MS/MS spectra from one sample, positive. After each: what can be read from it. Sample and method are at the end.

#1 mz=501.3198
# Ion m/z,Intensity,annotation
147.116,100,C11H15+
119.084,67,C9H11+
157.100,67,C12H13+
131.085,67,C10H11+
133.101,65,
109.101,59,C8H13+
241.159,54,
245.147,50,
227.143,46,
165.125,44,
-> Ion formula C30H45O6+; adduct and structure open. Estimated probability 0.99. Retention 8.4 min.

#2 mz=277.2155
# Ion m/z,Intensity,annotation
105.070,100,C8H9+ (C10H20O2 lost)
107.085,55,C8H11+ (C10H18O2 lost)
109.100,37,C8H13+ (C10H16O2 lost)
109.065,23,C7H9O+ (C11H20O lost)
143.085,19,C11H11+ (C7H18O2 lost)
116.060,18,
131.086,18,C10H11+ (C8H18O2 lost)
119.085,17,C9H11+ (C9H18O2 lost)
161.060,14,
177.128,13,
-> Ion formula C18H29O2+; adduct and structure open. Estimated probability 1.00. Retention 8.5 min.

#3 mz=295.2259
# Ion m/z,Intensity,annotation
105.069,100,C8H9+ (C10H22O3 lost)
107.084,61,C8H11+ (C10H20O3 lost)
117.067,42,
109.101,41,C8H13+ (C10H18O3 lost)
119.085,38,C9H11+ (C9H20O3 lost)
131.083,25,
107.048,22,C7H7O+ (C11H24O2 lost)
163.110,18,C11H15O+ (C7H16O2 lost)
121.063,18,
130.075,17,
-> Ion formula C18H31O3+; adduct and structure open. Estimated probability 0.97. Retention 8.5 min.

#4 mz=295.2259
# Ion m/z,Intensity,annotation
105.069,100,C8H9+ (C10H22O3 lost)
109.064,98,C7H9O+ (C11H22O2 lost)
137.059,92,C8H9O2+ (C10H22O lost)
107.085,62,C8H11+ (C10H20O3 lost)
122.057,48,
119.084,42,C9H11+ (C9H20O3 lost)
107.049,37,C7H7O+ (C11H24O2 lost)
178.052,32,
131.084,27,
117.070,26,C9H9+ (C9H22O3 lost)
-> Ion formula C18H31O3+; adduct and structure open. Estimated probability 0.98. Retention 8.5 min.

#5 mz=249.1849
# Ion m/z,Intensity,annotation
119.085,100,C9H11+ (C7H14O2 lost)
105.070,68,C8H9+ (C8H16O2 lost)
137.059,59,C8H9O2+ (C8H16 lost)
109.065,57,C7H9O+ (C9H16O lost)
138.065,26,
117.070,22,C9H9+ (C7H16O2 lost)
142.075,19,
155.085,17,
161.094,17,
107.085,17,C8H11+ (C8H14O2 lost)
-> Ion formula C16H25O2+; adduct and structure open. Estimated probability 1.00. Retention 8.5 min.

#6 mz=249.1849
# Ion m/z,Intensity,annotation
105.069,100,C8H9+ (C8H16O2 lost)
119.084,69,C9H11+ (C7H14O2 lost)
125.059,41,C7H9O2+ (C9H16 lost)
129.068,36,C10H9+ (C6H16O2 lost)
109.064,34,C7H9O+ (C9H16O lost)
107.049,32,C7H7O+ (C9H18O lost)
138.067,25,C8H10O2+•
128.062,21,C10H8+•
117.067,19,
107.086,19,C8H11+ (C8H14O2 lost)
-> Ion formula C16H25O2+; adduct and structure open. Estimated probability 1.00. Retention 8.6 min.

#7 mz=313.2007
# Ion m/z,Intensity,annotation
137.059,100,C8H9O2+ (C9H20O3 lost)
109.064,35,C7H9O+
105.070,10,C8H9+
119.084,9,C9H11+ (C8H18O5 lost)
111.044,7,C6H7O2+
109.100,7,C8H13+
107.085,7,C8H11+
147.117,7,
125.058,6,
135.080,6,C9H11O+ (C8H18O4 lost)
-> Ion formula C17H29O5+; adduct and structure open. This ion alone may not settle the call. Estimated probability 0.92. Retention 8.6 min.

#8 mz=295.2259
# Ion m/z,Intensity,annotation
107.085,100,C8H11+ (C10H20O3 lost)
105.070,49,C8H9+ (C10H22O3 lost)
129.069,36,C10H9+ (C8H22O3 lost)
131.083,32,
145.100,31,C11H13+ (C7H18O3 lost)
135.080,25,C9H11O+ (C9H20O2 lost)
109.065,22,C7H9O+ (C11H22O2 lost)
143.084,21,C11H11+ (C7H20O3 lost)
123.079,21,
143.049,19,
-> Ion formula C18H31O3+; adduct and structure open. Estimated probability 0.96. Retention 8.7 min.

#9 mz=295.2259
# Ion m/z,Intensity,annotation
105.070,100,C8H9+ (C10H22O3 lost)
109.100,70,C8H13+ (C10H18O3 lost)
131.083,42,
107.085,41,C8H11+ (C10H20O3 lost)
129.068,40,
121.101,38,
119.084,32,C9H11+ (C9H20O3 lost)
137.058,27,C8H9O2+ (C10H22O lost)
150.053,24,
151.075,21,C9H11O2+ (C9H20O lost)
-> Ion formula C18H31O3+; adduct and structure open. Estimated probability 0.98. Retention 8.7 min.

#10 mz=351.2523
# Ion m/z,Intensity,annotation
105.069,100,C8H9+
119.085,65,C9H11+
107.085,44,C8H11+
129.068,28,
144.088,27,
133.102,21,
149.097,21,
145.105,21,
135.114,21,
121.065,20,C8H9O+
-> Ion formula C21H35O4+; adduct and structure open. Estimated probability 1.00. Retention 8.7 min.
Structure candidates, most likely first: Tetrahydrocorticosterone, CC12CC(O)C3C(CCC4CC(O)CCC43C)C1CCC2C(=O)CO as [M+H]+ (23%) | Beta-Cortol, CC12CCC(O)CC1CCC1C2C(O)CC2(C)C1CCC2(O)C(O)CO as [M+H-H2O]+ (5%) | none of these (72%)

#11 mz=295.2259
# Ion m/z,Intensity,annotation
105.070,100,C8H9+ (C10H22O3 lost)
137.059,98,C8H9O2+ (C10H22O lost)
123.079,79,
109.101,68,C8H13+ (C10H18O3 lost)
119.087,64,
117.070,64,C9H9+ (C9H22O3 lost)
109.065,63,C7H9O+ (C11H22O2 lost)
107.085,47,C8H11+ (C10H20O3 lost)
125.060,47,C7H9O2+ (C11H22O lost)
144.094,42,
-> Ion formula C18H31O3+; adduct and structure open. Estimated probability 0.95. Retention 8.7 min.

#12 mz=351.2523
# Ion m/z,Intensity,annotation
105.069,100,C8H9+
109.100,47,C8H13+
133.100,44,
117.069,31,C9H9+
119.084,30,C9H11+
131.084,26,C10H11+
143.087,19,
115.052,16,
135.115,15,
149.095,14,C10H13O+
-> Ion formula C21H35O4+; adduct and structure open. Estimated probability 0.99. Retention 8.7 min.
Structure candidates for C21H34O4 [M+H]+, most likely first: Pregnanetriolone, CC(O)C1(O)CCC2C3CCC4CC(O)CCC4(C)C3C(=O)CC21C (23%) | none of these (77%)

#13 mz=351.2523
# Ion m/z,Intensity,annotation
119.084,100,C9H11+
105.069,81,C8H9+
131.085,77,C10H11+
121.100,74,
133.100,46,
109.100,42,C8H13+
147.116,35,C11H15+
145.100,35,C11H13+
107.085,34,C8H11+
213.164,34,
-> Likely formula C21H34O4 ([M+H]+, ion C21H35O4+). Estimated probability 0.92. Retention 8.7 min.

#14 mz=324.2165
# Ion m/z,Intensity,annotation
107.049,100,C7H7O+
107.085,91,C8H11+
105.069,91,C8H9+
159.079,88,C11H11O+ (C7H19NO3 lost)
135.078,47,
119.085,44,C9H11+
160.087,41,C11H12O+•
131.085,39,C10H11+ (C8H19NO4 lost)
117.069,38,C9H9+
128.061,33,C10H8+•
-> Ion formula C18H30NO4+; adduct and structure open. Estimated probability 0.98. Retention 8.8 min.

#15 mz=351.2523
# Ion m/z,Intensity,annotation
105.069,100,C8H9+
133.100,71,
119.085,68,C9H11+
117.070,56,C9H9+
131.082,30,
121.100,24,
107.086,17,C8H11+
159.116,16,C12H15+ (C9H20O4 lost)
169.099,16,
109.101,15,C8H13+
-> Likely formula C21H34O4 ([M+H]+, ion C21H35O4+). Estimated probability 0.83. Retention 8.8 min.

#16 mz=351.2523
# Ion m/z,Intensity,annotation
105.070,100,C8H9+
119.085,34,C9H11+
161.134,30,
121.100,29,
131.084,28,C10H11+
133.100,23,
109.065,22,C7H9O+
129.067,21,
117.069,21,C9H9+
142.078,19,
-> Ion formula C21H35O4+; adduct and structure open. Estimated probability 0.96. Retention 8.8 min.

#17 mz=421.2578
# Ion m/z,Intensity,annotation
105.069,100,C8H9+
119.084,75,C9H11+
107.085,64,C8H11+
131.085,59,C10H11+
159.117,37,
133.101,31,
145.102,30,
185.129,28,
171.116,25,C13H15+
125.057,23,
-> Ion formula C24H37O6+; adduct and structure open. Estimated probability 0.91. Retention 8.9 min.

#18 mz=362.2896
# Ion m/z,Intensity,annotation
109.101,100,C8H13+
105.070,19,C8H9+
121.102,19,
119.084,17,C9H11+
107.085,13,C8H11+
135.115,11,
125.096,10,C8H13O+
109.066,10,
155.105,10,
113.010,9,
-> Ion formula C19H40NO5+; adduct and structure open. Estimated probability 0.98. Retention 8.9 min.

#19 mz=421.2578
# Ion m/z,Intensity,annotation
105.070,100,C8H9+
107.085,72,C8H11+
119.084,69,C9H11+
109.101,44,C8H13+
121.100,43,
157.100,40,C12H13+
145.102,39,
111.078,38,
133.101,37,
128.062,36,C10H8+•
-> Ion formula C24H37O6+; adduct and structure open. Estimated probability 0.95. Retention 8.9 min.

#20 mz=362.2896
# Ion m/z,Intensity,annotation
109.101,100,C8H13+
105.070,20,C8H9+
107.085,19,C8H11+
119.084,14,C9H11+
135.116,14,C10H15+
109.064,13,C7H9O+
149.131,10,C11H17+
121.103,10,
125.096,8,C8H13O+
111.080,8,C7H11O+
-> Ion formula C19H40NO5+; adduct and structure open. Estimated probability 0.97. Retention 8.9 min.

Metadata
Species: Oldenlandia diffusa
Mass spectrometer: 6545 Q-TOF LC/MS
Preparation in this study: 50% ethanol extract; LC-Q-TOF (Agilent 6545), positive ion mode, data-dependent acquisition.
This injection: extract: 50% ethanol; material: herbal medicine (traditional Chinese medicine) extract
Study: TCM BHSSC 50% EtOH extract Positive ion data
